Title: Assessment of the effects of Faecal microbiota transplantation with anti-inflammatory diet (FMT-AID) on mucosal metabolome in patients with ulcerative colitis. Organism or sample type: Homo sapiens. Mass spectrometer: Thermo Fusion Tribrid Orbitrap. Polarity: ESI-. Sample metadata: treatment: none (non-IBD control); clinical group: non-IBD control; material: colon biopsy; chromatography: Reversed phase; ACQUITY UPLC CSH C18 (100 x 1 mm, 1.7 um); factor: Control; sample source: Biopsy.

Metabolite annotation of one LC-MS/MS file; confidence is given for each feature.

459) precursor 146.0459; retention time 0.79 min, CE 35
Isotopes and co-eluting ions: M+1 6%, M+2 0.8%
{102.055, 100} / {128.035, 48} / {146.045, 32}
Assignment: glutamic acid, NC(CCC(=O)O)C(=O)O; C5H9NO4, [M-H]-. No standard was run.
Chance of each structure for C5H9NO4 [M-H]-: 0.96 glutamic acid, NC(CCC(=O)O)C(=O)O; 0.04 none of these
Peak formulas, by exact mass: 102.055: C4H8NO2- loss of CO2; 128.035: C5H6NO3- loss of H2O; 146.045: precursor

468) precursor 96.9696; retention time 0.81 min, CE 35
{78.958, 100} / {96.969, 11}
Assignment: Composition H2O4P-; not identified further. Possibly formed in the source.
Peak formulas, by exact mass: 78.958: O3P- loss of H2O; 96.969: precursor

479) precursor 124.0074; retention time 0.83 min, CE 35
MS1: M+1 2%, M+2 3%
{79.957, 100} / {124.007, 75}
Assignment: Taurine, NCCS(=O)(=O)O; C2H7NO3S, [M-H]-. No standard was run. Likely class: Organic sulfonic acids and derivatives.
Chance of each structure for C2H7NO3S [M-H]-: 0.97 Taurine, NCCS(=O)(=O)O; 0.03 none of these

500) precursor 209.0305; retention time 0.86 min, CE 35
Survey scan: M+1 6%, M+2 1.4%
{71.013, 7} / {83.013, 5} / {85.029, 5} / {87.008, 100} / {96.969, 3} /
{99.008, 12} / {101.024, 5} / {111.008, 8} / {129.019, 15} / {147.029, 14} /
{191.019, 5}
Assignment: Ion C6H9O8-, likely [M-H]- of C6H10O8; structure open.
Chance of each structure for C6H10O8 [M-H]-: 0.08 2-hydroxy-2-(1,2,3-trihydroxypropyl)propanedioic acid, O=C(O)C(O)(C(=O)O)C(O)C(O)CO; 0.05 O=C(O)C(=O)C(O)C(O)C(O)C(O)O (in silico); 0.87 none of these
Peak formulas, by exact mass: 71.013: C3H3O2-; 83.013: C4H3O2-; 85.029: C4H5O2-; 87.008: C3H3O3-; 99.008: C4H3O3-; 101.024: C4H5O3-; 111.008: C5H3O3- loss of CH6O5; 129.019: C5H5O4- loss of CH4O4; 147.029: C5H7O5- loss of CH2O3; 191.019: C6H7O7- loss of H2O

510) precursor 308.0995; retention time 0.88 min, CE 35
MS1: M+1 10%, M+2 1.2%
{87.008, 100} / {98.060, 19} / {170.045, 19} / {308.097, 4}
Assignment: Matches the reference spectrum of N-acetylneuraminate. Formula C11H19NO9, ion [M-H]-, structure CC(=O)NC1C(O)CC(O)(C(=O)O)OC1C(O)C(O)CO. Alternative with the same formula: Aceneuramic acid (CC(=O)NC(C(O)CC(=O)C(=O)O)C(O)C(O)C(O)CO).
Peak formulas, by exact mass: 87.008: C3H3O3-; 98.060: C5H8NO-; 170.045: C7H8NO4-; 308.097: precursor

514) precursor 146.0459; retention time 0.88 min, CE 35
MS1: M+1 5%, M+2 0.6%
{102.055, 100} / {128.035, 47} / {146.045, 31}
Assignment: glutamic acid, NC(CCC(=O)O)C(=O)O; C5H9NO4, [M-H]-. No standard was run. Likely class: Carboxylic acids and derivatives.
Chance of each structure for C5H9NO4 [M-H]-: 0.96 glutamic acid, NC(CCC(=O)O)C(=O)O; 0.04 none of these
Peak formulas, by exact mass: 102.055: C4H8NO2- loss of CO2; 128.035: C5H6NO3- loss of H2O; 146.045: precursor

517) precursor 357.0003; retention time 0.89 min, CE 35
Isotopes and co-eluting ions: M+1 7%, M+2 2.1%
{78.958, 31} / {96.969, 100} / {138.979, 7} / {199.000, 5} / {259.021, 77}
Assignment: Composition C6H15O13P2-; not identified further.
Peak formulas, by exact mass: 78.958: O3P-; 96.969: H2O4P-; 138.979: C2H4O5P-; 199.000: C4H8O7P-; 259.021: C6H12O9P- loss of H3PO4

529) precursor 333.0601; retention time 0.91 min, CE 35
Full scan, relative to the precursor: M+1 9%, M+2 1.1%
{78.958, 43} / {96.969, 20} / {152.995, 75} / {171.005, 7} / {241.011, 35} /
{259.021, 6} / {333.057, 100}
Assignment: Ion C9H18O11P-, likely [M-H]- of C9H19O11P; structure open. Likely class: Glycerophospholipids.
Chance of each structure for C9H19O11P [M-H]-: 0.49 Glycerylphosphoinositol, O=P(O)(OCC(O)CO)OC1C(O)C(O)C(O)C(O)C1O; 0.07 O=P(O)(OCC(O)CO)OC1OC(CO)C(O)C(O)C1O; 0.03 O=P(O)(OC(CO)CO)OC1C(O)C(O)C(O)C(O)C1O (in silico); 0.41 none of these
Peak formulas, by exact mass: 78.958: O3P-; 96.969: H2O4P-; 152.995: C3H6O5P-; 171.005: C3H8O6P-; 241.011: C6H10O8P- loss of C3H8O3; 259.021: C6H12O9P- loss of C3H6O2; 333.057: precursor

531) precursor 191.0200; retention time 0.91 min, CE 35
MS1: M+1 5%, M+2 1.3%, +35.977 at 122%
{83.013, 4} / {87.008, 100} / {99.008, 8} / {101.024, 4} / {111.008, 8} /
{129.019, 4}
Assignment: Composition C6H7O7-; not identified further.
Peak formulas, by exact mass: 87.008: C3H3O3-; 99.008: C4H3O3- loss of C2H4O4; 101.024: C4H5O3- loss of C2H2O4; 111.008: C5H3O3- loss of CH4O4

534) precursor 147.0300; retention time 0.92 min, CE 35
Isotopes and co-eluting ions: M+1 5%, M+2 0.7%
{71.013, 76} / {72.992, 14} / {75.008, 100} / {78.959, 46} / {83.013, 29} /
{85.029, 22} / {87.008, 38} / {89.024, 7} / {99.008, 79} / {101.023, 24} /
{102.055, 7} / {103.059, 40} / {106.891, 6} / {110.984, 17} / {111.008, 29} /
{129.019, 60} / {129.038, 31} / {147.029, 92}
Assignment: Composition C5H7O5-; not identified further.
Peak formulas, by exact mass: 71.013: C3H3O2- loss of C2H4O3; 72.992: C2HO3- loss of C3H6O2; 75.008: C2H3O3- loss of C3H4O2; 83.013: C4H3O2- loss of CH2O2 + H2O; 85.029: C4H5O2- loss of CH2O3; 87.008: C3H3O3- loss of C2H4O2; 89.024: C3H5O3- loss of C2H2O2; 99.008: C4H3O3- loss of CH4O2; 101.023: C4H5O3- loss of CH2O2; 111.008: C5H3O3- loss of 2 H2O; 129.019: C5H5O4- loss of H2O; 147.029: precursor

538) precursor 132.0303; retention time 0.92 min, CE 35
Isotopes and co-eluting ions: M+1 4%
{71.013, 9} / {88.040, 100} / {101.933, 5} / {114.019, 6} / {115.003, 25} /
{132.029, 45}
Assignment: Aspartic acid, NC(CC(=O)O)C(=O)O; C4H7NO4, [M-H]-. No standard was run. Likely class: Carboxylic acids and derivatives.
Chance of each structure for C4H7NO4 [M-H]-: 0.97 Aspartic acid, NC(CC(=O)O)C(=O)O; 0.03 none of these
Peak formulas, by exact mass: 71.013: C3H3O2- loss of CH3NO2; 88.040: C3H6NO2- loss of CO2; 114.019: C4H4NO3- loss of H2O; 115.003: C4H3O4- loss of NH3; 132.029: precursor

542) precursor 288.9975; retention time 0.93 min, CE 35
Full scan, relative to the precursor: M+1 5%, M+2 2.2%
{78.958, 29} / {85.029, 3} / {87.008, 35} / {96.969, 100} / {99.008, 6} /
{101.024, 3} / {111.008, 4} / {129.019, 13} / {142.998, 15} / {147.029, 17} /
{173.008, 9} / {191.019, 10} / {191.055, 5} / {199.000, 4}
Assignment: Ion C6H10O11P-, likely [M-H]- of C6H11O11P; structure open.
Chance of each structure for C6H11O11P [M-H]-: 0.08 O=C(O)C(O)(C(=O)O)C(O)C(O)COP(=O)(O)O (in silico); 0.07 2,3,4-trihydroxy-5-phosphonooxyhexanedioic acid, O=C(O)C(O)C(O)C(O)C(OP(=O)(O)O)C(=O)O; 0.05 2,3,5-trihydroxy-4-phosphonooxyadipic acid, O=C(O)C(O)C(O)C(OP(=O)(O)O)C(O)C(=O)O; 0.03 O=C(O)C(=O)C(O)C(O)C(O)C(O)OP(=O)(O)O (in silico); 0.77 none of these
Peak formulas, by exact mass: 78.958: O3P-; 87.008: C3H3O3-; 96.969: H2O4P-; 99.008: C4H3O3-; 111.008: C5H3O3-; 129.019: C5H5O4-; 142.998: C5H3O5-; 147.029: C5H7O5-; 191.019: C6H7O7- loss of H3PO4; 199.000: C4H8O7P- loss of C2H2O4

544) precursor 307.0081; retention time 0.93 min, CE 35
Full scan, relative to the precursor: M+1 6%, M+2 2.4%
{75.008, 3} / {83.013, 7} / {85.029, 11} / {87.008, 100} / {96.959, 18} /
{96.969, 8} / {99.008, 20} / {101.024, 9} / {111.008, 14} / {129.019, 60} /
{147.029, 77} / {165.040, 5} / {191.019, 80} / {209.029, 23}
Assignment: Composition C6H12O12P-; not identified further. Another ion of the same compound would help confirm this.
Peak formulas, by exact mass: 83.013: C4H3O2-; 85.029: C4H5O2-; 87.008: C3H3O3-; 96.969: H2O4P-; 99.008: C4H3O3-; 101.024: C4H5O3-; 111.008: C5H3O3-; 129.019: C5H5O4-; 147.029: C5H7O5-; 165.040: C5H9O6-; 209.029: C6H9O8- loss of H3PO4

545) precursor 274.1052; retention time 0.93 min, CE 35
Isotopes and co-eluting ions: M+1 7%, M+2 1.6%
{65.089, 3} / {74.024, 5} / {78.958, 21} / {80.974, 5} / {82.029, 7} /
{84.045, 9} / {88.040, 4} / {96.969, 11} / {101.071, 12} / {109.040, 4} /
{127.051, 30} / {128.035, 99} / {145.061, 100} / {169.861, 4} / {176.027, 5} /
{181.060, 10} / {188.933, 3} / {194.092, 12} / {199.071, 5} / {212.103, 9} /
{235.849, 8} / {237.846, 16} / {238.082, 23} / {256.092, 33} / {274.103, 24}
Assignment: Composition C10H16N3O6-; not identified further.
Peak formulas, by exact mass: 74.024: C2H4NO2-; 82.029: C4H4NO-; 84.045: C4H6NO-; 88.040: C3H6NO2-; 101.071: C4H9N2O-; 109.040: C5H5N2O-; 127.051: C5H7N2O2-; 128.035: C5H6NO3-; 145.061: C5H9N2O3-; 181.060: C8H9N2O3- loss of C2H7NO3; 194.092: C9H12N3O2- loss of CH4O4; 199.071: C8H11N2O4- loss of C2H5NO2; 212.103: C9H14N3O3- loss of CH2O3; 238.082: C10H12N3O4- loss of 2 H2O; 256.092: C10H14N3O5- loss of H2O; 274.103: precursor

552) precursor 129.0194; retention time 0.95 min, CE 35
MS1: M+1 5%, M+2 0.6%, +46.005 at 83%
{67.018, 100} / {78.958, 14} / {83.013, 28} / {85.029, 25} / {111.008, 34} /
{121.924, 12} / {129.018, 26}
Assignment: Composition C5H5O4-; not identified further.
Peak formulas, by exact mass: 67.018: C4H3O- loss of CH2O3; 83.013: C4H3O2- loss of CH2O2; 85.029: C4H5O2- loss of CO2; 111.008: C5H3O3- loss of H2O; 129.018: precursor

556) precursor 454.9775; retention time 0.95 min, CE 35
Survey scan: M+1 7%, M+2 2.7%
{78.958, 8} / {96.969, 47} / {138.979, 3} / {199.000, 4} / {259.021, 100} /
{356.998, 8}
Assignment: No confident match or formula.

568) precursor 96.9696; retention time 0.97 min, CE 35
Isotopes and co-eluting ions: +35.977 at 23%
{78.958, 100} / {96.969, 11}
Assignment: Composition H2O4P-; not identified further. Possibly formed in the source.
Peak formulas, by exact mass: 78.958: O3P- loss of H2O; 96.969: precursor

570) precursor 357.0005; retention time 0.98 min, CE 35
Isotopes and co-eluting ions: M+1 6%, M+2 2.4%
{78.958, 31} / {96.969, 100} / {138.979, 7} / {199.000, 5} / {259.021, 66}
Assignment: Composition C6H15O13P2-; not identified further.
Peak formulas, by exact mass: 78.958: O3P-; 96.969: H2O4P-; 138.979: C2H4O5P-; 199.000: C4H8O7P-; 259.021: C6H12O9P- loss of H3PO4
